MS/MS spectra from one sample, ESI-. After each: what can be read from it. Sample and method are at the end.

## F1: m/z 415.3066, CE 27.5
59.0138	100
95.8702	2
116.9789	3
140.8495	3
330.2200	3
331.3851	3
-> The ion is C23H43O6-.
Peak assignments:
  59.0138: C2H3O2-

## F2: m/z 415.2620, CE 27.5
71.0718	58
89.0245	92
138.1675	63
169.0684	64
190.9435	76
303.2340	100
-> No confident match or formula.

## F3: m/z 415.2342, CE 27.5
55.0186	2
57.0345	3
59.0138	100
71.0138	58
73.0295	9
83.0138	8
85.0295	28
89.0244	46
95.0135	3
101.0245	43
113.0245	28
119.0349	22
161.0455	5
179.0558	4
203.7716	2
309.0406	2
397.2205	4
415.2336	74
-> Ion C21H35O8-, likely [M-H]- of C21H36O8; structure open. Likely class: Prenol lipids.
Peak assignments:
  59.0138: C2H3O2-
  71.0138: C3H3O2-
  73.0295: C3H5O2-
  83.0138: C4H3O2-
  85.0295: C4H5O2-
  89.0244: C3H5O3-
  101.0245: C4H5O3-
  113.0245: C5H5O3-
  119.0349: C4H7O4-
  161.0455: C6H9O5-
  179.0558: C6H11O6-
  415.2336: precursor

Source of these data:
Study organism: Taxus wallichiana var. chinensis
Acquired on: Q Exactive
Project: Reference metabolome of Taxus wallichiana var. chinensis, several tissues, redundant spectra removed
